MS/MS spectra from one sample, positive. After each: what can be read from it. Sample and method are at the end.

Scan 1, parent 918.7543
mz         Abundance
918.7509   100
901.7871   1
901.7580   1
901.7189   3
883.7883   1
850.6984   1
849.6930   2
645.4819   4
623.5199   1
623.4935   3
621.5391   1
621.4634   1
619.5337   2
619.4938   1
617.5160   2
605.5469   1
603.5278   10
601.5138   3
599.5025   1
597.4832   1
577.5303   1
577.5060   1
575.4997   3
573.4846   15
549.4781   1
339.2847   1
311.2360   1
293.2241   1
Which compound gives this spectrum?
triacylglycerol; TG 56:9; C59H96O6; [M+NH4]+. Only the total of carbons and double bonds is known. It comes off at 10.0 min.
Fragment ions: m/z 918.7509 precursor; m/z 849.6930 C55H93O6+ (loss of C4H7N); m/z 619.5337 C42H69NO2+•; m/z 605.5469 C39H73O4+; m/z 597.4832 C39H65O4+; m/z 577.5303 C41H69O+; m/z 575.4997 C37H67O4+; m/z 573.4846 C37H65O4+; m/z 311.2360 C22H31O+; m/z 293.2241 C22H29+

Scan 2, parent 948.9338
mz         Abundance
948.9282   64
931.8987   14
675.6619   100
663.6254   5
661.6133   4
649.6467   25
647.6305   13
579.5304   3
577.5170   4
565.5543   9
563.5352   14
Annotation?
Ion formula probably C61H122NO5+. It comes off at 12.1 min.
Fragment ions: m/z 948.9282 precursor; m/z 931.8987 C61H119O5+ (loss of NH3); m/z 675.6619 C45H87O3+; m/z 663.6254 C43H83O4+; m/z 649.6467 C43H85O3+; m/z 647.6305 C43H83O3+; m/z 565.5543 C37H73O3+; m/z 563.5352 C37H71O3+

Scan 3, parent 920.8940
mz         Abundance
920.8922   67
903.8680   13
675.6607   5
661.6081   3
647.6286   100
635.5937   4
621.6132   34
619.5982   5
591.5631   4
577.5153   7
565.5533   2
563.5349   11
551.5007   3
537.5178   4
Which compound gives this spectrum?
Ion formula probably C59H118NO5+. It comes off at 11.8 min.
Fragment ions: m/z 920.8922 precursor; m/z 903.8680 C59H115O5+ (loss of NH3); m/z 675.6607 C45H87O3+; m/z 647.6286 C43H83O3+; m/z 621.6132 C41H81O3+; m/z 619.5982 C41H79O3+

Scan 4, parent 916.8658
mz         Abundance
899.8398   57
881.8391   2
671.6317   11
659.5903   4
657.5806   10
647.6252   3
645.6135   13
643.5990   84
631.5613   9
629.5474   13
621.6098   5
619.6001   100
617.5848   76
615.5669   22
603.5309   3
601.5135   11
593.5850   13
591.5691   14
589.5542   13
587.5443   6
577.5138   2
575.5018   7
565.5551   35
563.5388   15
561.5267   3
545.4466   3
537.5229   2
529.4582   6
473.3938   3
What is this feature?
Likely formula C59H110O5 ([M+NH4]+, ion C59H114NO5+). Confidence 0.91. It comes off at 11.3 min.
Fragment ions: m/z 899.8398 C59H111O5+ (loss of NH3); m/z 671.6317 C45H83O3+; m/z 645.6135 C43H81O3+; m/z 643.5990 C43H79O3+; m/z 631.5613 C41H75O4+; m/z 619.6001 C41H79O3+; m/z 617.5848 C41H77O3+; m/z 615.5669 C41H75O3+; m/z 593.5850 C39H77O3+; m/z 591.5691 C39H75O3+; m/z 589.5542 C39H73O3+; m/z 575.5018 C37H67O4+; m/z 565.5551 C37H73O3+; m/z 563.5388 C37H71O3+

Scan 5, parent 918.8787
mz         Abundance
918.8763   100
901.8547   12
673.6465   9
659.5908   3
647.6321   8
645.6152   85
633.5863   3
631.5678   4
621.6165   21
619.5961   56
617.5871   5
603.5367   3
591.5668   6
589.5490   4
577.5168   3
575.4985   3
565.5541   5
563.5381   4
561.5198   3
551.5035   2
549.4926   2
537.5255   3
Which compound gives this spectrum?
Likely formula C59H112O5 ([M+NH4]+, ion C59H116NO5+). Likely class: Glycerolipids. Confidence 0.97. It comes off at 11.5 min.
Fragment ions: m/z 918.8763 precursor; m/z 901.8547 C59H113O5+ (loss of NH3); m/z 673.6465 C45H85O3+; m/z 647.6321 C43H83O3+; m/z 645.6152 C43H81O3+; m/z 621.6165 C41H81O3+; m/z 617.5871 C41H77O3+; m/z 591.5668 C39H75O3+; m/z 565.5541 C37H73O3+; m/z 563.5381 C37H71O3+

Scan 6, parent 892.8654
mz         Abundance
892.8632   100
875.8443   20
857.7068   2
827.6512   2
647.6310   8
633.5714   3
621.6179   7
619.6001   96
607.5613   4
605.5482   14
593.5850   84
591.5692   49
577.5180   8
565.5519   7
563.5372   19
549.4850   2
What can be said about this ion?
Level 3: C57H110O5 | [M+NH4]+ | TG O-54:1 or isomer. Only the total of carbons and double bonds is known. It comes off at 11.5 min.
Fragment ions: m/z 892.8632 precursor; m/z 647.6310 C43H83O3+; m/z 621.6179 C41H81O3+; m/z 619.6001 C41H79O3+; m/z 607.5613 C39H75O4+; m/z 593.5850 C39H77O3+; m/z 591.5692 C39H75O3+; m/z 563.5372 C37H71O3+

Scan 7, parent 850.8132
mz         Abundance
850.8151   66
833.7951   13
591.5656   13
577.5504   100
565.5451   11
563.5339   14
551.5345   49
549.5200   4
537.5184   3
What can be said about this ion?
Ion formula probably C54H108NO5+. It comes off at 11.1 min.
Fragment ions: m/z 850.8151 precursor; m/z 833.7951 C54H105O5+ (loss of NH3); m/z 577.5504 C38H73O3+; m/z 549.5200 C36H69O3+

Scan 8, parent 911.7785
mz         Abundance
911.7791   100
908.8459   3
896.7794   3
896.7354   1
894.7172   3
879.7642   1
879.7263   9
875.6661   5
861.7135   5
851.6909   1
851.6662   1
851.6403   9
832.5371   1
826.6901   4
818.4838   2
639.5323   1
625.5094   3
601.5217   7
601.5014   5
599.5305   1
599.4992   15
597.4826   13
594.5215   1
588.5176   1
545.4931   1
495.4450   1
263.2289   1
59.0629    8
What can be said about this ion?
Composition C57H103N2O6+; not identified further. This ion alone may not settle the call. Confidence 0.97. It comes off at 10.1 min.
Fragment ions: m/z 911.7791 precursor; m/z 879.7263 C56H97NO6+•; m/z 861.7135 C56H95NO5+•; m/z 826.6901 C52H92NO6+ (loss of C5H11N); m/z 639.5323 C42H71O4+; m/z 601.5014 C38H67NO4+•; m/z 594.5215 C40H68NO2+; m/z 588.5176 C34H70NO6+; m/z 545.4931 C36H65O3+

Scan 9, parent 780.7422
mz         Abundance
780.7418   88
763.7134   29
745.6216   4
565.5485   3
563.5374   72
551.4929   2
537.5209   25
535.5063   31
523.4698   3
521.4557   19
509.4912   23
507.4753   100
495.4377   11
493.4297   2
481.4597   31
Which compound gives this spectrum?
Likely formula C49H94O5 ([M+NH4]+, ion C49H98NO5+). Confidence 0.99. It comes off at 10.5 min.
Fragment ions: m/z 780.7418 precursor; m/z 763.7134 C49H95O5+ (loss of NH3); m/z 563.5374 C37H71O3+; m/z 537.5209 C35H69O3+; m/z 535.5063 C35H67O3+; m/z 509.4912 C33H65O3+; m/z 507.4753 C33H63O3+; m/z 495.4377 C31H59O4+; m/z 481.4597 C31H61O3+

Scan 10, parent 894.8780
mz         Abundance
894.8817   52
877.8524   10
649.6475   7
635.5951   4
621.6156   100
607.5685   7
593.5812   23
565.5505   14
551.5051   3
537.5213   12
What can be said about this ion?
Ion formula probably C57H116NO5+. It comes off at 11.8 min.
Fragment ions: m/z 894.8817 precursor; m/z 877.8524 C57H113O5+ (loss of NH3); m/z 649.6475 C43H85O3+; m/z 621.6156 C41H81O3+; m/z 565.5505 C37H73O3+; m/z 537.5213 C35H69O3+

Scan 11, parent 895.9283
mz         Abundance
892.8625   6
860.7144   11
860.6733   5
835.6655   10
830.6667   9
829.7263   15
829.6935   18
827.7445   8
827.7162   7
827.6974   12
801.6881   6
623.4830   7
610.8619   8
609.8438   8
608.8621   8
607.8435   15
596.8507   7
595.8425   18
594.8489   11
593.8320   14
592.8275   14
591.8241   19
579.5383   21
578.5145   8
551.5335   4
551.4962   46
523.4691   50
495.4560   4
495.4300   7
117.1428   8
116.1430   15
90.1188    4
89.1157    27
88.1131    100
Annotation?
Not annotated. It comes off at 10.3 min.

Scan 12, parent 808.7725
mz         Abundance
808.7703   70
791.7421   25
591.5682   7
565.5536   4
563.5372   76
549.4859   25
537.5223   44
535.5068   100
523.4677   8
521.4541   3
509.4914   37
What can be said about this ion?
Likely formula C51H98O5 ([M+NH4]+, ion C51H102NO5+). Confidence 1.00. It comes off at 10.8 min.
Fragment ions: m/z 808.7703 precursor; m/z 791.7421 C51H99O5+ (loss of NH3); m/z 591.5682 C39H75O3+; m/z 565.5536 C37H73O3+; m/z 563.5372 C37H71O3+; m/z 537.5223 C35H69O3+; m/z 535.5068 C35H67O3+; m/z 523.4677 C33H63O4+; m/z 509.4914 C33H65O3+

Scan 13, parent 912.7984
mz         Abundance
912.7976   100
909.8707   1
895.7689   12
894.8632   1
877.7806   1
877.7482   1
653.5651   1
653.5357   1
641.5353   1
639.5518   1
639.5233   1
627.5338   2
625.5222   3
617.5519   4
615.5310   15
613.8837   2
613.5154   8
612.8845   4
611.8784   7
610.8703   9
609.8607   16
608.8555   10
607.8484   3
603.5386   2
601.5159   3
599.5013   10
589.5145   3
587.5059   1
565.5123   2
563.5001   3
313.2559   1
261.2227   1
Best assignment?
[M+NH4]+ of TG 55:5, C58H102O6 (rule-based lipid annotation). It comes off at 10.4 min.
Fragment ions: m/z 912.7976 precursor; m/z 895.7689 C58H103O6+ (loss of NH3); m/z 639.5518 C39H75O6+; m/z 627.5338 C41H71O4+; m/z 615.5310 C40H71O4+; m/z 613.5154 C40H69O4+; m/z 601.5159 C39H69O4+; m/z 599.5013 C39H67O4+; m/z 589.5145 C38H69O4+; m/z 563.5001 C36H67O4+

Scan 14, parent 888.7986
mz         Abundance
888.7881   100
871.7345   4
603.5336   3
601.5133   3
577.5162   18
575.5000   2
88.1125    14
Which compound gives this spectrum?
Composition C56H106NO6+; not identified further. Confidence 0.95. It comes off at 10.0 min.
Fragment ions: m/z 888.7881 precursor; m/z 603.5336 C39H71O4+; m/z 577.5162 C37H69O4+; m/z 575.5000 C37H67O4+

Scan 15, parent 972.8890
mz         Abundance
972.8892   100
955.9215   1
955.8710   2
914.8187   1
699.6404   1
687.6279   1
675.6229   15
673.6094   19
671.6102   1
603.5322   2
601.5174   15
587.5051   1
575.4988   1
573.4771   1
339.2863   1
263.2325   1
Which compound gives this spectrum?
Level 3: TG 59:3 | C62H114O6 | [M+NH4]+. Only the total of carbons and double bonds is known. It comes off at 11.3 min.
Fragment ions: m/z 972.8892 precursor; m/z 955.8710 C62H115O6+ (loss of NH3); m/z 675.6229 C44H83O4+; m/z 673.6094 C44H81O4+; m/z 603.5322 C39H71O4+; m/z 601.5174 C39H69O4+; m/z 575.4988 C37H67O4+

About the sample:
Organism: Homo sapiens
Sample metadata: material: plasma
Project: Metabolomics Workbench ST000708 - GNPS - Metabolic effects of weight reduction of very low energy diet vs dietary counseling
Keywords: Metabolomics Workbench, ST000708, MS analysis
